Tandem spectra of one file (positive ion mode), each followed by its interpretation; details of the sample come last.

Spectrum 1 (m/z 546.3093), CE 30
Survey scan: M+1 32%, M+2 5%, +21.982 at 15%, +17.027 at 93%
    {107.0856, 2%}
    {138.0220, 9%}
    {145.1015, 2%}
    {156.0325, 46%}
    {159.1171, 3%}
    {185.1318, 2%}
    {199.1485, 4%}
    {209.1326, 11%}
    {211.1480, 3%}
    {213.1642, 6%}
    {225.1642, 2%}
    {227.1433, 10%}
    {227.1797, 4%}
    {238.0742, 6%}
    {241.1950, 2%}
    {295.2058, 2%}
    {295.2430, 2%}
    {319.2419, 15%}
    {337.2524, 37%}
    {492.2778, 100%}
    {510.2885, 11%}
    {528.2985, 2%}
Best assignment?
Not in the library, but it fragments like Cys-CA (CC(CCC(=O)NC(CS)C(=O)O)C1CCC2C3C(O)CC4CC(O)CCC4(C)C3CC(O)C12C) offset by +34.0055 = +H2O2. That gives C27H47NO8S ([M+H]+). Reads as two hydroxyls across a double bond. The scaffold is a hypothesis. Observed at 781 s.
Peak formulas, by exact mass: 107.0856 = C8H11+; 145.1015 = C11H13+; 156.0325 = C3H10NO4S+; 159.1171 = C12H15+; 185.1318 = C14H17+; 199.1485 = C15H19+; 209.1326 = C16H17+; 211.1480 = C16H19+; 213.1642 = C16H21+; 225.1642 = C17H21+; 227.1433 = C16H19O+; 227.1797 = C17H23+; 238.0742 = C8H16NO5S+; 241.1950 = C18H25+; 295.2058 = C21H27O+; 295.2430 = C22H31+; 319.2419 = C24H31+; 337.2524 = C24H33O+; 492.2778 = C27H42NO5S+; 510.2885 = C27H44NO6S+

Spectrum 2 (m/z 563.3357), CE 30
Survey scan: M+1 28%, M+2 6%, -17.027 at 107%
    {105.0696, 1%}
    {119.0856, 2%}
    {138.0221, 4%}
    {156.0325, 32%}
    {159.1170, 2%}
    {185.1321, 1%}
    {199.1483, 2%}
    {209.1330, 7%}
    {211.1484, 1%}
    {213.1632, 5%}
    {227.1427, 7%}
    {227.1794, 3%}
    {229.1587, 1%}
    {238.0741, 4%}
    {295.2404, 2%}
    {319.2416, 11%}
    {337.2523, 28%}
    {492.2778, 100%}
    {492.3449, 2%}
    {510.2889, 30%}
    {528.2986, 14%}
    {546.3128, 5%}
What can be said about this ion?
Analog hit: Cys-CA | CC(CCC(=O)NC(CS)C(=O)O)C1CCC2C3C(O)CC4CC(O)CCC4(C)C3CC(O)C12C | [M+NH4]+ | delta +34.0055 | +H2O2. Formula C27H47NO8S, [M+NH4]+. Suggests two hydroxyls across a double bond. Treat the relationship as a lead only. Observed at 782 s.
Peak formulas, by exact mass: 119.0856 = C9H11+; 156.0325 = C3H10NO4S+; 159.1170 = C12H15+; 185.1321 = C14H17+; 199.1483 = C15H19+; 211.1484 = C16H19+; 213.1632 = C16H21+; 227.1427 = C16H19O+; 238.0741 = C8H16NO5S+; 492.2778 = C27H42NO5S+; 510.2889 = C27H44NO6S+; 528.2986 = C27H46NO7S+

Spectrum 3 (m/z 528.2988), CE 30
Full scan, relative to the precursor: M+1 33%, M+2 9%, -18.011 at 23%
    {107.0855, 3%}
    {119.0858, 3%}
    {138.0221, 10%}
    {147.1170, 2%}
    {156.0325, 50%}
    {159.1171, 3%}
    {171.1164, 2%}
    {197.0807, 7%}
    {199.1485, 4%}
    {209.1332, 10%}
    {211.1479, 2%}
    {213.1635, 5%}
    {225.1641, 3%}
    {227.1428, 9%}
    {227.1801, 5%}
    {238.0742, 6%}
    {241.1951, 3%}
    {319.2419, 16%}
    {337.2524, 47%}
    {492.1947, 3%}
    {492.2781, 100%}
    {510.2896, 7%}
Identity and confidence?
Level 3: related to the [M+H-H2O]+ ion of Taurocholic acid, CC(CCC(=O)NCCS(=O)(=O)O)C1CCC2C3C(O)CC4CC(O)CCC4(C)C3CC(O)C12C, with +CH2O (+30.0106 Da). Ion formula C27H46NO7S+. The formula is firmer than the structure. Observed at 782 s.
Peak formulas, by exact mass: 119.0858 = C9H11+; 147.1170 = C11H15+; 156.0325 = C3H10NO4S+; 159.1171 = C12H15+; 199.1485 = C15H19+; 209.1332 = C16H17+; 211.1479 = C16H19+; 213.1635 = C16H21+; 225.1641 = C17H21+; 227.1428 = C16H19O+; 227.1801 = C17H23+; 238.0742 = C8H16NO5S+; 241.1951 = C18H25+; 319.2419 = C24H31+; 337.2524 = C24H33O+; 492.2781 = C27H42NO5S+

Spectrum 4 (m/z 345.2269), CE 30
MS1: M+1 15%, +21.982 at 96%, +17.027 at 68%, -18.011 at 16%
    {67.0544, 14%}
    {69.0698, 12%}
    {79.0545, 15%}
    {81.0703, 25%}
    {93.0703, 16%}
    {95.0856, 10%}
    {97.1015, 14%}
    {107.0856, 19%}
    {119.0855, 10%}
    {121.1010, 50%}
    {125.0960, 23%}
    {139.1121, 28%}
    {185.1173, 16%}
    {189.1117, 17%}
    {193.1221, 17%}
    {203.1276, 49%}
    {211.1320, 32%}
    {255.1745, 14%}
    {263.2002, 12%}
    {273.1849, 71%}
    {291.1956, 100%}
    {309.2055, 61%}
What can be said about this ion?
Ion C18H33O6+, likely [M+H]+ of C18H32O6; structure open. Estimated probability 0.97. Observed at 783 s.
Chance of each structure for C18H32O6 [M+H]+: delta14-9-PhytoF, CCC(O)C=CC(O)C1CC(O)C(CCCCCCCC(=O)O)O1, p=0.11; FA 18:2+4O, CCC(O)C1CC(O)C(C=CC(O)CCCCCCCC(=O)O)O1, p=0.08; delta10-13-PhytoF, CCC1OC(C(O)C=CC(O)CCCCCCCC(=O)O)CC1O, p=0.06; delta14-10-PhytoF, CCC(O)C=CC1OC(C(O)CCCCCCCC(=O)O)CC1O, p=0.04; not listed, p=0.71
Peak formulas, by exact mass: 67.0544 = C5H7+; 69.0698 = C5H9+; 79.0545 = C6H7+; 81.0703 = C6H9+; 93.0703 = C7H9+; 95.0856 = C7H11+; 97.1015 = C7H13+; 107.0856 = C8H11+; 119.0855 = C9H11+; 121.1010 = C9H13+; 125.0960 = C8H13O+; 139.1121 = C9H15O+; 185.1173 = C10H17O3+; 189.1117 = C9H17O4+; 203.1276 = C10H19O4+; 255.1745 = C18H23O+; 263.2002 = C17H27O2+; 273.1849 = C18H25O2+; 291.1956 = C18H27O3+; 309.2055 = C18H29O4+

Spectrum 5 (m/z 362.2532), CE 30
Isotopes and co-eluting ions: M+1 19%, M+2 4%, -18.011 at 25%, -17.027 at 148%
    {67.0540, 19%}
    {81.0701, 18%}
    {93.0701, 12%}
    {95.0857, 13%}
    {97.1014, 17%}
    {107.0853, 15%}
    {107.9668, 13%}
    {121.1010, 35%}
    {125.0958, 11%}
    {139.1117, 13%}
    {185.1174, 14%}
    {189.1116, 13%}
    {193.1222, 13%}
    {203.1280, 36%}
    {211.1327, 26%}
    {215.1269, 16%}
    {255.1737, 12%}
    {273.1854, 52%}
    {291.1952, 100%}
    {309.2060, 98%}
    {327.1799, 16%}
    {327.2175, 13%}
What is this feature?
Ion C18H36NO6+, likely [M+NH4]+ of C18H32O6; structure open. Estimated probability 0.97. Observed at 783 s.
Peak formulas, by exact mass: 67.0540 = C5H7+; 81.0701 = C6H9+; 93.0701 = C7H9+; 95.0857 = C7H11+; 97.1014 = C7H13+; 107.0853 = C8H11+; 121.1010 = C9H13+; 125.0958 = C8H13O+; 139.1117 = C9H15O+; 185.1174 = C10H17O3+; 189.1116 = C9H17O4+; 193.1222 = C12H17O2+; 203.1280 = C10H19O4+; 273.1854 = C18H25O2+; 291.1952 = C18H27O3+; 309.2060 = C18H29O4+; 327.2175 = C18H31O5+

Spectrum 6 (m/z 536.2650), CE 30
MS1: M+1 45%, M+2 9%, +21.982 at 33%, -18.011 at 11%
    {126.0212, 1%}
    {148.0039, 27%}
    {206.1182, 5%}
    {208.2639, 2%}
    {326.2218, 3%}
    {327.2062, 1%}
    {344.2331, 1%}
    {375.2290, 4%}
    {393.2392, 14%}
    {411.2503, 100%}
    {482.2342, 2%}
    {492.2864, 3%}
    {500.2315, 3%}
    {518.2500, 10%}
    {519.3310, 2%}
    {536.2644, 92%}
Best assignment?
C26H43NO7S, [M+Na]+, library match (level 2). SMILES CC(CCC(=O)NCCS(=O)(=O)O)C1CCC2C3C(O)CC4CC(=O)CCC4(C)C3CC(O)C12C Stereochemistry is not determined. Observed at 783 s.
Peak formulas, by exact mass: 411.2503 = C24H36NaO4+; 536.2644 = C26H43NNaO7S+ precursor

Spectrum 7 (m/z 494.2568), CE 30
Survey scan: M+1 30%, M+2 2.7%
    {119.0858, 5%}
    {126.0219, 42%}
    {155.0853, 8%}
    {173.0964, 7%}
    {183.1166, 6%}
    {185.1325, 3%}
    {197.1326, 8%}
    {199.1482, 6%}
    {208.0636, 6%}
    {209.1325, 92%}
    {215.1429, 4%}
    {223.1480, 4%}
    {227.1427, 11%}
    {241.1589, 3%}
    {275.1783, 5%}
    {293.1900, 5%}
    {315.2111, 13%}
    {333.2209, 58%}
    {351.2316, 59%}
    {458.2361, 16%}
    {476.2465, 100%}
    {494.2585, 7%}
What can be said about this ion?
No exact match. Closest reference: Taurocholic acid, CC(CCC(=O)NCCS(=O)(=O)O)C1CCC2C3C(O)CC4CC(O)CCC4(C)C3CC(O)C12C ([M+H-2H2O]+ 480.2778), shifted by +13.9793 (+O -H2). Ion formula C26H40NO6S+. The formula is firmer than the structure. Observed at 784 s.
Peak formulas, by exact mass: 119.0858 = C9H11+; 126.0219 = C2H8NO3S+; 173.0964 = C12H13O+; 183.1166 = C14H15+; 185.1325 = C14H17+; 197.1326 = C15H17+; 199.1482 = C15H19+; 208.0636 = C7H14NO4S+; 209.1325 = C16H17+; 215.1429 = C15H19O+; 223.1480 = C17H19+; 227.1427 = C16H19O+; 241.1589 = C17H21O+; 333.2209 = C24H29O+; 351.2316 = C24H31O2+; 476.2465 = C26H38NO5S+; 494.2585 = C26H40NO6S+ precursor

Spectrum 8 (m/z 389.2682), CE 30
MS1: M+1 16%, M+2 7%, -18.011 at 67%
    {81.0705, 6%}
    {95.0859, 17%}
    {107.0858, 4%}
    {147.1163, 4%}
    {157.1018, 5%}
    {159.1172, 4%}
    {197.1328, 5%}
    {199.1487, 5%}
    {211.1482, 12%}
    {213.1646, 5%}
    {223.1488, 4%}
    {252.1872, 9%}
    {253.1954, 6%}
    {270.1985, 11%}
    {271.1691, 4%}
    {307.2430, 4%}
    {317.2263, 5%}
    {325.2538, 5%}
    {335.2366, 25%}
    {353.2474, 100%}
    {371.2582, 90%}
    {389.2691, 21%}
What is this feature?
Ion formula C24H37O4+; adduct and structure open. Estimated probability 1.00. Observed at 786 s.
Peak formulas, by exact mass: 81.0705 = C6H9+; 95.0859 = C7H11+; 107.0858 = C8H11+; 147.1163 = C11H15+; 157.1018 = C12H13+; 159.1172 = C12H15+; 197.1328 = C15H17+; 199.1487 = C15H19+; 211.1482 = C16H19+; 213.1646 = C16H21+; 253.1954 = C19H25+; 270.1985 = C19H26O+•; 271.1691 = C18H23O2+; 307.2430 = C23H31+; 317.2263 = C24H29+; 325.2538 = C23H33O+; 335.2366 = C24H31O+; 353.2474 = C24H33O2+; 371.2582 = C24H35O3+; 389.2691 = C24H37O4+ precursor

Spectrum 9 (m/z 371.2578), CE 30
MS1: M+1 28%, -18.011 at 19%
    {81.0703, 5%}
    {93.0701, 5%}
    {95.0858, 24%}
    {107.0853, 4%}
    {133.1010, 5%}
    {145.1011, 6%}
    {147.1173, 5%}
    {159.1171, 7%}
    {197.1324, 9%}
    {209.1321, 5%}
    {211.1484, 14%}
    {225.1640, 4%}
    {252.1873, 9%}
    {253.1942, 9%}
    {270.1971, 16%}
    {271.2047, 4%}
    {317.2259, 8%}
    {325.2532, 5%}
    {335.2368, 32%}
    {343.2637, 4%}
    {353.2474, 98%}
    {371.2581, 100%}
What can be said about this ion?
Ion formula C24H35O3+; adduct and structure open. Estimated probability 1.00. Observed at 786 s.
Peak formulas, by exact mass: 81.0703 = C6H9+; 93.0701 = C7H9+; 95.0858 = C7H11+; 107.0853 = C8H11+; 133.1010 = C10H13+; 145.1011 = C11H13+; 147.1173 = C11H15+; 159.1171 = C12H15+; 197.1324 = C15H17+; 209.1321 = C16H17+; 211.1484 = C16H19+; 225.1640 = C17H21+; 270.1971 = C19H26O+•; 317.2259 = C24H29+; 325.2532 = C23H33O+; 335.2368 = C24H31O+; 343.2637 = C23H35O2+; 353.2474 = C24H33O2+; 371.2581 = C24H35O3+ precursor

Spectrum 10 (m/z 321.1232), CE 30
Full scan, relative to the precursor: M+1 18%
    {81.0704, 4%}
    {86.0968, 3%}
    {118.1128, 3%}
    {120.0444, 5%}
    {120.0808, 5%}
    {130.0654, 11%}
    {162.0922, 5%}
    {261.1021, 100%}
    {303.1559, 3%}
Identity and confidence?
Ion C19H17N2O3+, likely [M+H]+ of C19H16N2O3; structure open. Estimated probability 0.89. Observed at 786 s.
Chance of each structure for C19H16N2O3 [M+H]+: CC(=O)CC1(O)c2cc(C)ccc2-n2c1nc1ccccc1c2=O, p=0.28; not listed, p=0.72
Peak formulas, by exact mass: 81.0704 = C6H9+; 120.0444 = C7H6NO+; 120.0808 = C8H10N+; 130.0654 = C9H8N+; 162.0922 = C10H12NO+; 261.1021 = C17H13N2O+

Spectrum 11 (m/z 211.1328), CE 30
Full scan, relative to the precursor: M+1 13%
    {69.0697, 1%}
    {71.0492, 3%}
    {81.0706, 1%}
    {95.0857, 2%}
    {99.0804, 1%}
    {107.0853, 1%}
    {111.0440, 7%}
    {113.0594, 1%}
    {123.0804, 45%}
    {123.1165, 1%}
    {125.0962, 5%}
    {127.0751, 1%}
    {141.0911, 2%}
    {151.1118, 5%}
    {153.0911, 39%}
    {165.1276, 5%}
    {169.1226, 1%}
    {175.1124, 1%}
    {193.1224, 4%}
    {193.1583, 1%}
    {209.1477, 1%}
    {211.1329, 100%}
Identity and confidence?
Ion formula C12H19O3+; adduct and structure open. Estimated probability 1.00. Observed at 788 s.
Peak formulas, by exact mass: 71.0492 = C4H7O+; 111.0440 = C6H7O2+; 123.0804 = C8H11O+; 125.0962 = C8H13O+; 151.1118 = C10H15O+; 153.0911 = C9H13O2+; 165.1276 = C11H17O+; 193.1224 = C12H17O2+; 211.1329 = C12H19O3+ precursor

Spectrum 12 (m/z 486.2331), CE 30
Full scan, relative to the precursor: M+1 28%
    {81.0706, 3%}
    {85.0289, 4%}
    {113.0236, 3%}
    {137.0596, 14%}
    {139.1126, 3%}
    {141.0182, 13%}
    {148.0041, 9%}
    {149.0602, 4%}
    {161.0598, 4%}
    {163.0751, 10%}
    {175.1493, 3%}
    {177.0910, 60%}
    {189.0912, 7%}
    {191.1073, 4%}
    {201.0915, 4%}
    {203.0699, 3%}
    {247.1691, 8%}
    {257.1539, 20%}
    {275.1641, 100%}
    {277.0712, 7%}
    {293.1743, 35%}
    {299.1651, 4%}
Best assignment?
Ion C23H36NO10+, likely [M+NH4]+ of C23H32O10; structure open. Estimated probability 0.96. Observed at 790 s.
Peak formulas, by exact mass: 137.0596 = C8H9O2+; 141.0182 = C6H5O4+; 149.0602 = C9H9O2+; 161.0598 = C10H9O2+; 163.0751 = C10H11O2+; 177.0910 = C11H13O2+; 189.0912 = C12H13O2+; 247.1691 = C16H23O2+; 257.1539 = C17H21O2+; 275.1641 = C17H23O3+; 293.1743 = C17H25O4+

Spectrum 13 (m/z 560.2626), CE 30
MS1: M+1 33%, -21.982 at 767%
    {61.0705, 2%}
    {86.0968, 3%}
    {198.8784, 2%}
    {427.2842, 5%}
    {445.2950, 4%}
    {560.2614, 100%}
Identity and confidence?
Unassigned. Observed at 791 s.

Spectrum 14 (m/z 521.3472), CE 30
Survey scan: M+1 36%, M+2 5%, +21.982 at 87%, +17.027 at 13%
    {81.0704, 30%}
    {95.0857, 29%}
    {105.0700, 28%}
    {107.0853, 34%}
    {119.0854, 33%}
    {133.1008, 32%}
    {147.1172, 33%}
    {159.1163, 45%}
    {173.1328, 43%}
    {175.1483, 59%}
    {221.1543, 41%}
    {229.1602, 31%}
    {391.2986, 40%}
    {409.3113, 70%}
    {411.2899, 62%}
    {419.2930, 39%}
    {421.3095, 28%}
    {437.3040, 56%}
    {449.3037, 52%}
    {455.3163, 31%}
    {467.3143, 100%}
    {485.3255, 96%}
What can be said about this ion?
Ion C30H49O7+, likely [M+H]+ of C30H48O7; structure open. Estimated probability 0.95. Observed at 792 s.
Peak formulas, by exact mass: 81.0704 = C6H9+; 95.0857 = C7H11+; 105.0700 = C8H9+; 107.0853 = C8H11+; 119.0854 = C9H11+; 133.1008 = C10H13+; 147.1172 = C11H15+; 159.1163 = C12H15+; 173.1328 = C13H17+; 175.1483 = C13H19+; 221.1543 = C14H21O2+; 391.2986 = C28H39O+; 409.3113 = C28H41O2+; 411.2899 = C27H39O3+; 421.3095 = C29H41O2+; 437.3040 = C29H41O3+; 455.3163 = C29H43O4+; 467.3143 = C30H43O4+; 485.3255 = C30H45O5+

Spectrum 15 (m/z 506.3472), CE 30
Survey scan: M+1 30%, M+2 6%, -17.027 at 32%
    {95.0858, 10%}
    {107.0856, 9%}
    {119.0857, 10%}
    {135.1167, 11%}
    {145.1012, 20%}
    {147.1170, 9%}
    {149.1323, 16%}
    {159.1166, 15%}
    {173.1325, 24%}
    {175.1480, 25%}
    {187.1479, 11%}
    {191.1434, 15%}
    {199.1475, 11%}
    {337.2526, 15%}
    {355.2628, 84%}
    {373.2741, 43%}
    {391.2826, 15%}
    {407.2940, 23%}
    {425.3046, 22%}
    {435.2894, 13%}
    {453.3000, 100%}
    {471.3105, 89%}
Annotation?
Ion formula C29H48NO6+; adduct and structure open. Estimated probability 1.00. Observed at 792 s.
Peak formulas, by exact mass: 95.0858 = C7H11+; 107.0856 = C8H11+; 119.0857 = C9H11+; 135.1167 = C10H15+; 145.1012 = C11H13+; 147.1170 = C11H15+; 149.1323 = C11H17+; 159.1166 = C12H15+; 173.1325 = C13H17+; 175.1480 = C13H19+; 187.1479 = C14H19+; 191.1434 = C13H19O+; 199.1475 = C15H19+; 355.2628 = C24H35O2+; 373.2741 = C24H37O3+; 407.2940 = C28H39O2+; 425.3046 = C28H41O3+; 435.2894 = C29H39O3+; 453.3000 = C29H41O4+; 471.3105 = C29H43O5+

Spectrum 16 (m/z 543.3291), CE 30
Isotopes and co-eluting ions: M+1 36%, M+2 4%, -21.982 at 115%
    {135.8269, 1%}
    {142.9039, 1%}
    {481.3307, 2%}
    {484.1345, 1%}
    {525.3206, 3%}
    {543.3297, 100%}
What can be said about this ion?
Ion formula C30H48NaO7+; adduct and structure open. Estimated probability 0.94. Observed at 792 s.
Peak formulas, by exact mass: 481.3307 = C29H46NaO4+; 525.3206 = C30H46NaO6+; 543.3297 = C30H48NaO7+ precursor

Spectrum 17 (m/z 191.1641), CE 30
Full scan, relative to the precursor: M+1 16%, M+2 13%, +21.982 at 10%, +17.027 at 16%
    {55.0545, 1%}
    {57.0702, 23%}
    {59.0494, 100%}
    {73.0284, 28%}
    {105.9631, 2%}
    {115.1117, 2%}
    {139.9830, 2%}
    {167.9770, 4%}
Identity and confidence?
Ion C10H23O3+, likely [M+H]+ of C10H22O3; structure open. Estimated probability 0.96. Observed at 793 s.
Chance of each structure for C10H22O3 [M+H]+: 1-(1-butoxypropan-2-yloxy)propan-2-ol, CCCCOCC(C)OCC(C)O, p=0.22; 2-(2-butoxypropoxy)propan-1-ol, CCCCOC(C)COC(C)CO, p=0.06; 3-(3-butoxypropoxy)propan-1-ol, CCCCOCCCOCCCO (in silico), p=0.04; not listed, p=0.68
Peak formulas, by exact mass: 57.0702 = C4H9+; 59.0494 = C3H7O+; 73.0284 = C3H5O2+

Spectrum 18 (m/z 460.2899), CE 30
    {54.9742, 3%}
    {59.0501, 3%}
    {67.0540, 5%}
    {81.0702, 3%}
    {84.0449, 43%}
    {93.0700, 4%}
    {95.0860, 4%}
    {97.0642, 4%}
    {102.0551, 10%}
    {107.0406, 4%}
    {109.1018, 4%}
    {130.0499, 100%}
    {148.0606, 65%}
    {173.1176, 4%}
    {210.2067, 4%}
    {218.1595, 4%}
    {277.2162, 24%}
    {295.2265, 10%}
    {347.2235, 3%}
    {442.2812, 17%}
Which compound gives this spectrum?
Ion C23H42NO8+, likely [M+H]+ of C23H41NO8; structure open. Estimated probability 0.92. Observed at 795 s.
Peak formulas, by exact mass: 67.0540 = C5H7+; 84.0449 = C4H6NO+; 93.0700 = C7H9+; 95.0860 = C7H11+; 97.0642 = C6H9O+; 102.0551 = C4H8NO2+; 109.1018 = C8H13+; 130.0499 = C5H8NO3+; 148.0606 = C5H10NO4+; 277.2162 = C18H29O2+; 295.2265 = C18H31O3+; 442.2812 = C23H40NO7+

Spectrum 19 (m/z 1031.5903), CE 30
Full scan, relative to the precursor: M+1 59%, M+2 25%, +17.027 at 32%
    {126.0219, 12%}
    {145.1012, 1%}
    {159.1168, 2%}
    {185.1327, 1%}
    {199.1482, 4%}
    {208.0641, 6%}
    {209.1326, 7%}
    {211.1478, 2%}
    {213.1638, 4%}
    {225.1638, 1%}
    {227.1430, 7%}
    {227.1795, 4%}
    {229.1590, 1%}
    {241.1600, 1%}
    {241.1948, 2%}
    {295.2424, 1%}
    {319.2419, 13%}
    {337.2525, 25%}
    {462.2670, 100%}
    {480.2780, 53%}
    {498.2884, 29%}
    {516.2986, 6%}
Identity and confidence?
Ion formula C52H91N2O14S2+; adduct and structure open. Class: Steroids and steroid derivatives. Estimated probability 1.00. Observed at 796 s.
Chance of each structure for C26H45NO7S [2M+H]+: Taurocholic acid, CC(CCC(=O)NCCS(=O)(=O)O)C1CCC2C3C(O)CC4CC(O)CCC4(C)C3CC(O)C12C, p=0.30; not listed, p=0.70
Peak formulas, by exact mass: 126.0219 = C2H8NO3S+; 208.0641 = C7H14NO4S+; 227.1430 = C16H19O+; 462.2670 = C26H40NO4S+; 480.2780 = C26H42NO5S+; 498.2884 = C26H44NO6S+

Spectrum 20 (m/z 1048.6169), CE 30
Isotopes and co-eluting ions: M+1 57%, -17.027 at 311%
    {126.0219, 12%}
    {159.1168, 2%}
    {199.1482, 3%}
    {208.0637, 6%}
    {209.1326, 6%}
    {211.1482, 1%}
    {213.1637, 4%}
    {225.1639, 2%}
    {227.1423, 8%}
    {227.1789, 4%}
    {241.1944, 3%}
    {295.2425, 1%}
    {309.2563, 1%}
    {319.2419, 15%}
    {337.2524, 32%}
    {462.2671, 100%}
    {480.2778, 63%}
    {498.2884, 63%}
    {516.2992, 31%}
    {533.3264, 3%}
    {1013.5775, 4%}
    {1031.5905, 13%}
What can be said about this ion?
Ion formula C52H94N3O14S2+; adduct and structure open. This ion alone may not settle the call. Estimated probability 0.98. Observed at 796 s.
Peak formulas, by exact mass: 126.0219 = C2H8NO3S+; 208.0637 = C7H14NO4S+; 227.1423 = C16H19O+; 480.2778 = C26H42NO5S+; 498.2884 = C26H44NO6S+; 516.2992 = C26H46NO7S+; 1031.5905 = C52H91N2O14S2+

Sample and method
Instrument: Thermo Q Exactive Orbitrap
Run type: pooled QC
Run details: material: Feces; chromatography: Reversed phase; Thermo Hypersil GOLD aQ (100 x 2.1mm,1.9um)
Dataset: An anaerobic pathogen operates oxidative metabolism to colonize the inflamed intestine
